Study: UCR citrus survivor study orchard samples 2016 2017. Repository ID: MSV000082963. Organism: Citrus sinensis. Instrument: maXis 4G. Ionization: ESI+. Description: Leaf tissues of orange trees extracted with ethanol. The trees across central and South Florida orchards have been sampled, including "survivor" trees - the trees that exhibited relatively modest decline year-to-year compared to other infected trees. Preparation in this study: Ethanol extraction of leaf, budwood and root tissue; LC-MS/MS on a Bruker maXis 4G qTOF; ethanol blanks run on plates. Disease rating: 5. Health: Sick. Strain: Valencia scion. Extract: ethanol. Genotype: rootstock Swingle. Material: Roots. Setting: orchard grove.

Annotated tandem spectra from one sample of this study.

MsmsSpectrum(SpectrumId="F1", Pepmass=155.0334, RetentionTimeS=61, Z="1+", MZ=[155.033, 142.985, 137.023, 133.980, 126.995], rel=[100, 19, 81, 30, 9], ion=["precursor", "", "C7H5O3+ loss of H2O", "", ""])
Interpretation: Ion C7H7O4+, likely [M+H]+ of C7H6O4; structure open. Estimated probability 0.96.
Candidates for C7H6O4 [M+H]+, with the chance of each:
2,3-Dihydroxybenzoic acid, O=C(O)c1cccc(O)c1O: 24%
2,4-Dihydroxybenzoic acid, O=C(O)c1ccc(O)cc1O: 7%
2,5-dihydroxybenzoic acid, O=C(O)c1cc(O)ccc1O: 6%
2,6-Dihydroxybenzoic acid, O=C(O)c1c(O)cccc1O: 4%
6-methyl-2-oxopyran-3-carboxylic acid, Cc1ccc(C(=O)O)c(=O)o1: 3%
not listed: 56%

MsmsSpectrum(SpectrumId="F2", Pepmass=337.0529, RetentionTimeS=92, Z="1+", MZ=[337.053, 330.690, 319.053, 311.038, 296.042, 273.094, 268.164, 256.102, 255.001, 253.076, 231.053, 157.092, 156.080, 147.044, 127.039, 123.080, 120.083, 119.052, 116.988, 115.086, 105.030, 75.062], rel=[100, 3, 7, 3, 3, 3, 3, 3, 3, 3, 7, 3, 6, 61, 4, 3, 3, 7, 3, 3, 8, 4], ion=["precursor", "", "", "", "", "", "", "", "", "", "", "", "", "C9H7O2+", "C6H7O3+", "C8H11O+", "", "", "", "", "C5H6NaO+", ""])
Interpretation: Ion C13H14NaO9+, likely [M+Na]+ of C13H14O9; structure open. This ion alone may not settle the call. Estimated probability 0.91.

MsmsSpectrum(SpectrumId="F3", Pepmass=218.0808, RetentionTimeS=101, Z="1+", MZ=[218.081, 201.075, 200.071, 174.089, 173.083, 172.075, 159.066, 158.059, 144.081, 131.049], rel=[100, 1, 4, 3, 11, 1, 2, 1, 1, 1], ion=["precursor", "", "C12H10NO2+ loss of H2O", "", "", "C11H10NO+ loss of CH2O2", "", "C10H8NO+ loss of C2H4O2", "C10H10N+ loss of C2H2O3", "C9H7O+ loss of C3H5NO2"])
Interpretation: Ion formula C12H12NO3+; adduct and structure open. Likely class: Quinolines and derivatives. Estimated probability 1.00.
